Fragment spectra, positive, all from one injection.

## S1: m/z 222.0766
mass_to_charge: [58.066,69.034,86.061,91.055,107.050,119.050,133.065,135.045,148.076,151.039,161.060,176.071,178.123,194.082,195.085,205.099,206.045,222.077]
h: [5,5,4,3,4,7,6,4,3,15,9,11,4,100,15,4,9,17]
ann: ["C3H8N+","C4H5O+",null,null,"C7H7O+","C8H7O+","C9H9O+",null,null,"C8H7O3+","C10H9O2+","C10H10NO2+",null,"C10H12NO3+",null,null,"C10H8NO4+","C11H12NO4+ (precursor)"]
Annotation: C11H12NO4+; most likely C11H11NO4 as [M+H]+. No structure assigned. (p = 0.84). Retention 5.7 min.

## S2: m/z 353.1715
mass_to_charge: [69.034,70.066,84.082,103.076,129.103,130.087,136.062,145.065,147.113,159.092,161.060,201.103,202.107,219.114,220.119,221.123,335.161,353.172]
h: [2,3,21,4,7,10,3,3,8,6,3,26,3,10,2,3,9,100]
ann: ["C4H5O+","C4H8N+","C5H10N+","C5H11O2+","C6H13N2O+","C6H12NO2+",null,"C10H9O+","C6H15N2O2+","C10H11N2+","C10H9O2+","C12H13N2O+",null,"C12H15N2O2+",null,null,null,"C17H25N2O6+ (precursor)"]
Annotation: Level 4: C17H24N2O6 | [M+H]+. Retention 5.5 min.

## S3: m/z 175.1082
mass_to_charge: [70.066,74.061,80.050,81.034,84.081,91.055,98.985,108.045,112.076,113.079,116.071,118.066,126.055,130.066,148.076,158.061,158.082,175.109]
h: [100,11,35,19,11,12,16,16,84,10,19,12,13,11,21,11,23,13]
ann: ["C4H8N+","C3H8NO+","C5H6N+","C5H5O+","C5H10N+",null,null,"C6H6NO+","C6H10NO+",null,"C5H10NO2+",null,"C6H8NO2+",null,null,null,"C7H12NO3+","C7H15N2O3+ (precursor)"]
Annotation: Composition C7H15N2O3+; not identified further. Likely class: Carboxylic acids and derivatives. (p = 1.00). Retention 5.7 min.

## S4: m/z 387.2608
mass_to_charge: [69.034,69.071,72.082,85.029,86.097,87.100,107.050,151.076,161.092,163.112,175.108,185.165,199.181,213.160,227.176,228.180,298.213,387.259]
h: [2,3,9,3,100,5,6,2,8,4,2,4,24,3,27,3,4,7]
ann: [null,null,"C4H10N+",null,"C5H12N+",null,"C7H7O+",null,"C6H13N2O3+",null,null,"C10H21N2O+","C11H23N2O+",null,"C12H23N2O2+",null,null,"C18H35N4O5+ (precursor)"]
Annotation: C18H35N4O5+; most likely C18H34N4O5 as [M+H]+. No structure assigned. (p = 0.98). Retention 5.6 min.
Structure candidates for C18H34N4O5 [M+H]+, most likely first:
- CCC(C)C(NC(=O)C(N)CC(C)C)C(=O)NC(C)C(=O)NC(C)C(=O)O (in silico) (4%)
- CCC(C)C(N)C(=O)NC(CC(C)C)C(=O)NC(C)C(=O)NC(C)C(=O)O (in silico) (4%)
- CCC(C)C(N)C(=O)NC(C(=O)NC(C)C(=O)NC(C)C(=O)O)C(C)CC (in silico) (4%)
- none of these (88%)

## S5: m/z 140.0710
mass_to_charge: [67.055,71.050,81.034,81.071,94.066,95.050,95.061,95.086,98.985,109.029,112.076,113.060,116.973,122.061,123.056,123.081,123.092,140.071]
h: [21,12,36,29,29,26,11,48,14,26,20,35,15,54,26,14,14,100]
ann: ["C5H7+","C4H7O+","C5H5O+","C6H9+","C6H8N+","C6H7O+",null,null,null,"C6H5O2+","C6H10NO+","C6H9O2+",null,"C7H8NO+",null,null,null,"C7H10NO2+ (precursor)"]
Annotation: Composition C7H10NO2+; not identified further. (p = 0.99). Retention 5.6 min.

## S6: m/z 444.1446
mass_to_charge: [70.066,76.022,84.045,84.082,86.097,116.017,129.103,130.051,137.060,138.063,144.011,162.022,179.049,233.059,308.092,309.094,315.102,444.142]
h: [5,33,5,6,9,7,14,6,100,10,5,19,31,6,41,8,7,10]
ann: [null,"C2H6NS+","C4H6NO+",null,null,"C4H6NOS+",null,"C5H8NO3+","C8H9O2+",null,"C5H6NO2S+","C5H8NO3S+","C5H11N2O3S+",null,"C10H18N3O6S+",null,null,"C18H26N3O8S+ (precursor)"]
Annotation: C18H25N3O8S, [M+H]+: c1cc(CNC(CCC(=O)NC(CS)C(=O)NCC(=O)O)C(=O)O)cc(OC)c1O or an isomer (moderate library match). Retention 5.7 min.

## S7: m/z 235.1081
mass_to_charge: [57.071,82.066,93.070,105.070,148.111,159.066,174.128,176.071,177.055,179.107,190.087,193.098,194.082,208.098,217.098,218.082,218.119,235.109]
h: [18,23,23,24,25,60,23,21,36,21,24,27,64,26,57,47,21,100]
ann: ["C4H9+","C5H8N+","C7H9+","C8H9+",null,null,null,"C10H10NO2+",null,"C11H15O2+","C11H12NO2+","C10H13N2O2+","C10H12NO3+","C11H14NO3+","C12H13N2O2+","C12H12NO3+",null,"C12H15N2O3+ (precursor)"]
Annotation: Composition C12H15N2O3+; not identified further. (p = 0.97). Retention 5.4 min.

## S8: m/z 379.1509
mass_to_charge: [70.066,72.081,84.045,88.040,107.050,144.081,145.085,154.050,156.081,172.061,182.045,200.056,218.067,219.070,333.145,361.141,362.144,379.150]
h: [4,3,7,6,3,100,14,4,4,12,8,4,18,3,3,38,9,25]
ann: [null,null,"C4H6NO+","C3H6NO2+",null,"C10H10N+",null,"C7H8NO3+",null,"C7H10NO4+","C8H8NO4+","C8H10NO5+","C8H12NO6+",null,null,"C18H21N2O6+",null,"C18H23N2O7+ (precursor)"]
Annotation: C18H23N2O7+; most likely C18H22N2O7 as [M+H]+. No structure assigned. Likely class: Indoles and derivatives. (p = 0.95). Retention 5.7 min.
Structure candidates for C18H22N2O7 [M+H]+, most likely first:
- O=C(CN1Cc2[nH]c3ccccc3c2CC1C(=O)O)C(O)C(O)C(O)CO (in silico) (6%)
- O=C(O)C1Cc2c([nH]c3ccccc23)CN1CC1(O)OC(CO)C(O)C1O (in silico) (4%)
- none of these (90%)

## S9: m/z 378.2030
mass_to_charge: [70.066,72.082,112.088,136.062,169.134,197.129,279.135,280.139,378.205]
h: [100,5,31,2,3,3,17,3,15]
ann: ["C4H8N+","C4H10N+","C5H10N3+",null,null,null,"C14H19N2O4+",null,"C19H28N3O5+ (precursor)"]
Annotation: C19H28N3O5+; most likely C19H27N3O5 as [M+H]+. No structure assigned. Likely class: Carboxylic acids and derivatives. (p = 0.96). Retention 5.4 min.
Structure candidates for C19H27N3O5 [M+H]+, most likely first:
- Val-Pro-Tyr, CC(C)C(N)C(=O)N1CCCC1C(=O)NC(Cc1ccc(O)cc1)C(=O)O (51%)
- none of these (49%)

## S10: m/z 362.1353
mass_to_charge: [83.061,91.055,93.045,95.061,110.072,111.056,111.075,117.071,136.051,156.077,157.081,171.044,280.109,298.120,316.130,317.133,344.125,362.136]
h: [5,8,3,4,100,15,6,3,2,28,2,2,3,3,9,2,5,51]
ann: ["C4H7N2+","C7H7+",null,"C5H7N2+","C5H8N3+","C5H7N2O+",null,null,null,"C6H10N3O2+",null,null,null,null,"C16H18N3O4+",null,"C17H18N3O5+","C17H20N3O6+ (precursor)"]
Annotation: C17H20N3O6+; most likely C17H19N3O6 as [M+H]+. No structure assigned. Likely class: Carboxylic acids and derivatives. (p = 1.00). Retention 5.6 min.
Structure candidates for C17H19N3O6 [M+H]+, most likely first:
- O=C(CC(O)(Cc1ccccc1)C(=O)O)NC(Cc1cnc[nH]1)C(=O)O (in silico) (15%)
- none of these (85%)

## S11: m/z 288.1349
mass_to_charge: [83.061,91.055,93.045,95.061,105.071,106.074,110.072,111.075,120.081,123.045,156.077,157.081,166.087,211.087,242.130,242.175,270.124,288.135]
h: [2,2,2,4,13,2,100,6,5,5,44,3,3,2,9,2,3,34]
ann: [null,null,null,null,"C8H9+",null,"C5H8N3+",null,"C8H10N+","C7H7O2+","C6H10N3O2+",null,null,null,"C14H16N3O+",null,null,"C15H18N3O3+ (precursor)"]
Annotation: Composition C15H18N3O3+; not identified further. (p = 0.99). Retention 5.6 min.

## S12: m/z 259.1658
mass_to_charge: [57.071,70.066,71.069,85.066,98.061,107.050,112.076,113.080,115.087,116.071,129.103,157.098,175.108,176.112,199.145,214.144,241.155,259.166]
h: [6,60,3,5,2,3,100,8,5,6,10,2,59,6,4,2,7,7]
ann: ["C4H9+","C4H8N+",null,"C5H9O+",null,null,"C6H10NO+",null,"C5H11N2O+","C5H10NO2+","C6H13N2O+",null,"C7H15N2O3+",null,"C10H19N2O2+",null,"C12H21N2O3+","C12H23N2O4+ (precursor)"]
Annotation: Composition C12H23N2O4+; not identified further. Likely class: Carboxylic acids and derivatives. (p = 1.00). Retention 5.6 min.

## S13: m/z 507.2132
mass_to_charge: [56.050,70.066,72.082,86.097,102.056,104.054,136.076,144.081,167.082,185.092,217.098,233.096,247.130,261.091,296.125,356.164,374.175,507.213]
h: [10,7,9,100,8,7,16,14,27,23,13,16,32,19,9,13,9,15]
ann: ["C3H6N+","C4H8N+","C4H10N+","C5H12N+","C4H8NO2+","C4H10NS+","C8H10NO+","C10H10N+","C8H11N2O2+","C8H13N2O3+","C12H13N2O2+",null,"C10H19N2O5+",null,null,null,null,"C20H35N4O9S+ (precursor)"]
Annotation: C20H35N4O9S+; most likely C20H34N4O9S as [M+H]+. No structure assigned. (p = 1.00). Retention 5.6 min.

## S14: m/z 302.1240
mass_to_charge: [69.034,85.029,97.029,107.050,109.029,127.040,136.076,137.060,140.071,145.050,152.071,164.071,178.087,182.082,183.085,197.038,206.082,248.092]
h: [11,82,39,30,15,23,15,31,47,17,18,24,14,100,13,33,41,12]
ann: ["C4H5O+","C4H5O2+","C5H5O2+","C7H7O+","C6H5O2+","C6H7O3+","C8H10NO+","C8H9O2+","C7H10NO2+","C6H9O4+","C8H10NO2+","C9H10NO2+","C10H12NO2+","C9H12NO3+",null,null,"C11H12NO3+","C13H14NO4+"]
Annotation: C13H20NO7+; most likely C13H19NO7 as [M+H]+. No structure assigned. (p = 0.94). Retention 5.7 min.
Structure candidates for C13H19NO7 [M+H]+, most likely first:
- CCC1=C(C)C(=O)N(C2OC(CO)C(O)C(O)C2O)C1=O (15%)
- none of these (85%)

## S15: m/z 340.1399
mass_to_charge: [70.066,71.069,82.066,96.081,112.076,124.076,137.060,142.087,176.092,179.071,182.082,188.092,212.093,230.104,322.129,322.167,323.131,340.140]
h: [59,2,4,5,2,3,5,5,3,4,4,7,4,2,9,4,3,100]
ann: ["C4H8N+",null,"C5H8N+","C6H10N+",null,"C7H10NO+","C8H9O2+","C7H12NO2+","C7H14NO4+","C10H11O3+","C9H12NO3+","C8H14NO4+","C10H14NO4+","C10H16NO5+","C16H20NO6+",null,null,"C16H22NO7+ (precursor)"]
Annotation: Composition C16H22NO7+; not identified further. (p = 0.94). Retention 5.6 min.

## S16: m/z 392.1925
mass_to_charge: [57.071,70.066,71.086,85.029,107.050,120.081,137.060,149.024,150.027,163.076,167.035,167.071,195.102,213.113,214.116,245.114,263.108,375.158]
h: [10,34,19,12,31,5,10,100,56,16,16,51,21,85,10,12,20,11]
ann: ["C4H9+",null,"C5H11+","C4H5O2+","C7H7O+",null,"C8H9O2+","C8H5O3+",null,"C10H11O2+","C8H7O4+","C9H11O3+","C11H15O3+","C11H17O4+",null,null,null,null]
Annotation: Composition C17H30NO9+; not identified further. (p = 0.95). Retention 5.7 min.

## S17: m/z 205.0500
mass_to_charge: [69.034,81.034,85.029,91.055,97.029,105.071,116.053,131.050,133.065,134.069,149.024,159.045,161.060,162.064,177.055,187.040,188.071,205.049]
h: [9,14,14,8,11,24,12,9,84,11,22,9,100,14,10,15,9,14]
ann: ["C4H5O+","C5H5O+","C4H5O2+","C7H7+","C5H5O2+","C8H9+",null,"C9H7O+","C9H9O+",null,"C8H5O3+","C10H7O2+","C10H9O2+",null,"C10H9O3+","C11H7O3+",null,"C11H9O4+ (precursor)"]
Annotation: Composition C11H9O4+; not identified further. (p = 1.00). Retention 5.6 min.

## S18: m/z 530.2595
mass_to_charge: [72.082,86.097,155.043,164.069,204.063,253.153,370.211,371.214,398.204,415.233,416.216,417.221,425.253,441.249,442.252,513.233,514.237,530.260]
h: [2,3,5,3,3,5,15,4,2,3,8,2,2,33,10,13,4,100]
ann: ["C4H10N+","C5H12N+","C4H8N2NaO3+","C7H11NNaO2+",null,null,null,null,"C15H29N5NaO6+","C20H32N4NaO4+","C17H30N5O7+",null,"C22H34N4NaO3+","C22H34N4NaO4+",null,"C24H34N4NaO7+",null,"C24H37N5NaO7+ (precursor)"]
Annotation: Composition C24H37N5NaO7+; not identified further. (p = 1.00). Retention 5.4 min.

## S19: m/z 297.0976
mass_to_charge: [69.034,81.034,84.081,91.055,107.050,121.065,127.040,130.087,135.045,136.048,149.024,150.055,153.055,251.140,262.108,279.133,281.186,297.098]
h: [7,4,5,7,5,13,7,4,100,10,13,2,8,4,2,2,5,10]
ann: ["C4H5O+",null,null,"C7H7+","C7H7O+","C8H9O+","C6H7O3+",null,"C8H7O2+",null,"C8H5O3+",null,"C8H9O3+",null,null,null,null,"C14H17O7+ (precursor)"]
Annotation: Composition C14H17O7+; not identified further. (p = 0.99). Retention 5.6 min.

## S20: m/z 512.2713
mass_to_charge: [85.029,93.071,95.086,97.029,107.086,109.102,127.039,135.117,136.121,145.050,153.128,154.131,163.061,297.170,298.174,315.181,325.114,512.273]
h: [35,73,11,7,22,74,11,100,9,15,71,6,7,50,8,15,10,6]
ann: ["C4H5O2+","C7H9+","C7H11+","C5H5O2+","C8H11+","C8H13+","C6H7O3+","C10H15+",null,"C6H9O4+","C10H17O+",null,"C6H11O5+",null,null,null,"C12H21O10+","C22H42NO12+ (precursor)"]
Annotation: C22H42NO12+; most likely C22H38O12 as [M+NH4]+. No structure assigned. Likely class: Prenol lipids. (p = 0.97). Retention 5.6 min.

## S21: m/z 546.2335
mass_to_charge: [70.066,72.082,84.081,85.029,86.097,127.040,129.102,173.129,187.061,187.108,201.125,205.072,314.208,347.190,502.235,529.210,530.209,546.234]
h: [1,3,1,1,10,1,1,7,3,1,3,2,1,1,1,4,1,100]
ann: ["C4H8N+","C4H10N+","C5H10N+","C4H5O2+","C5H12N+",null,"C6H13N2O+","C8H17N2O2+",null,"C8H15N2O3+","C9H17N2O3+","C8H13O6+","C15H28N3O4+",null,null,"C24H34KN4O7+",null,"C24H37KN5O7+ (precursor)"]
Annotation: C24H37KN5O7+; most likely C24H37N5O7 as [M+K]+. No structure assigned. Likely class: Polypeptides. This ion alone may not settle the call. (p = 0.92). Retention 5.4 min.

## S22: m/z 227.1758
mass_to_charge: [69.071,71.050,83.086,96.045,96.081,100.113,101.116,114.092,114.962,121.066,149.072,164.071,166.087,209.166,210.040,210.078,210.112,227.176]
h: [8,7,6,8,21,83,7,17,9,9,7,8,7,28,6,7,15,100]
ann: ["C5H9+","C4H7O+","C6H11+","C5H6NO+","C6H10N+","C6H14N+",null,"C6H12NO+",null,"C8H9O+",null,null,null,"C12H21N2O+",null,null,null,"C12H23N2O2+ (precursor)"]
Annotation: Composition C12H23N2O2+; not identified further. (p = 0.97). Retention 5.5 min.

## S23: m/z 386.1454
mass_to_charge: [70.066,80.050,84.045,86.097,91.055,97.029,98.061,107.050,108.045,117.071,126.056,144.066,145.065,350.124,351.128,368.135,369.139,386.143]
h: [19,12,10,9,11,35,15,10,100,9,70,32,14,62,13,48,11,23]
ann: ["C4H8N+","C5H6N+","C4H6NO+","C5H12N+","C7H7+","C5H5O2+","C5H8NO+","C7H7O+","C6H6NO+","C9H9+","C6H8NO2+","C6H10NO3+","C10H9O+","C17H20NO7+",null,"C17H22NO8+",null,"C17H24NO9+ (precursor)"]
Annotation: C17H24NO9+; most likely C17H23NO9 as [M+H]+. No structure assigned. (p = 0.96). Retention 5.7 min.

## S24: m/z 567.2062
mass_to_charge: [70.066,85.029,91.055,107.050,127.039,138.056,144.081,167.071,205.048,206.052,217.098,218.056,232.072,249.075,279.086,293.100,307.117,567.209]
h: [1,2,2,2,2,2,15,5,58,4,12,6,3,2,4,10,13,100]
ann: [null,"C4H5O2+",null,null,null,null,null,"C9H11O3+","C9H10NaO4+",null,null,null,null,null,"C12H16NaO6+","C13H18NaO6+","C14H20NaO6+","C25H36NaO13+ (precursor)"]
Annotation: C25H36NaO13+; most likely C25H36O13 as [M+Na]+. No structure assigned. (p = 0.92). Retention 5.7 min.

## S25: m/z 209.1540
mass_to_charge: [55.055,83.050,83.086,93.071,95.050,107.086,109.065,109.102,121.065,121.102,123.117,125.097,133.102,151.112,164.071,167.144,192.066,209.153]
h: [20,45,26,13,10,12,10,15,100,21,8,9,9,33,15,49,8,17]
ann: ["C4H7+","C5H7O+","C6H11+","C7H9+","C6H7O+","C8H11+","C7H9O+","C8H13+","C8H9O+","C9H13+","C9H15+","C8H13O+","C10H13+","C10H15O+",null,"C11H19O+",null,"C13H21O2+ (precursor)"]
Annotation: Composition C13H21O2+; not identified further. (p = 1.00). Retention 5.6 min.

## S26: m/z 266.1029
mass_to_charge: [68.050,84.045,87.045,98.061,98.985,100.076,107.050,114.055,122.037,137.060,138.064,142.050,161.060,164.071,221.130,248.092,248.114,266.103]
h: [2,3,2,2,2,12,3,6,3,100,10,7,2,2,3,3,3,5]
ann: [null,null,null,null,null,"C5H10NO+",null,"C5H8NO2+",null,"C8H9O2+",null,"C6H8NO3+",null,null,null,null,null,"C13H16NO5+ (precursor)"]
Annotation: C13H16NO5+; most likely C13H15NO5 as [M+H]+. No structure assigned. (p = 0.91). Retention 5.5 min.

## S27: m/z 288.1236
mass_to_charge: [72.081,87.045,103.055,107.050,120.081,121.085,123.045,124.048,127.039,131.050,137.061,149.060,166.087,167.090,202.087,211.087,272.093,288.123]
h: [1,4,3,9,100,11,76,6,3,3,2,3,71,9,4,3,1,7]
ann: [null,null,null,"C7H7O+","C8H10N+",null,"C7H7O2+",null,null,null,null,null,"C9H12NO2+",null,"C12H12NO2+",null,null,"C16H18NO4+ (precursor)"]
Annotation: C16H18NO4+; most likely C16H17NO4 as [M+H]+. No structure assigned. Likely class: Carboxylic acids and derivatives. (p = 0.98). Retention 5.5 min.

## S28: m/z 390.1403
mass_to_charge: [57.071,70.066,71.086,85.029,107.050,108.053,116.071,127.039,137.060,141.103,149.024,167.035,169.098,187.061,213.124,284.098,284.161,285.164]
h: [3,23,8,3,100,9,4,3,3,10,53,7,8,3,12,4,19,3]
ann: [null,null,"C5H11+",null,"C7H7O+",null,null,null,null,null,"C8H5O3+","C8H7O4+",null,null,null,null,null,null]
Annotation: Composition C16H24NO10+; not identified further. (p = 1.00). Retention 5.5 min.

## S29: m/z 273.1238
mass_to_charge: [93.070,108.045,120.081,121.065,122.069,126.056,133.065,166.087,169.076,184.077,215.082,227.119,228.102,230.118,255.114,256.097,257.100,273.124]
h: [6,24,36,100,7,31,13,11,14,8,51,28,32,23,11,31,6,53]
ann: ["C7H9+","C6H6NO+","C8H10N+","C8H9O+",null,"C6H8NO2+","C9H9O+","C9H12NO2+","C11H9N2+","C12H10NO+","C12H11N2O2+","C14H15N2O+","C14H14NO2+","C14H16NO2+","C15H15N2O2+",null,null,"C15H17N2O3+ (precursor)"]
Annotation: Composition C15H17N2O3+; not identified further. (p = 1.00). Retention 5.4 min.

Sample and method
Organism or sample type: Cyrtopodium glutiniferum
MS platform: Q Exactive Plus
Preparation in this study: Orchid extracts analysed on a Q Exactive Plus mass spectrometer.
Study design: Extracts of the orchid Cyrtopodium glutiniferum from the Brazilian Atlantic Forest were profiled by LC-MS for bioprospecting of potentially therapeutic compounds. Runs come from two sample groups, each with three samples injected in triplicate.
Study: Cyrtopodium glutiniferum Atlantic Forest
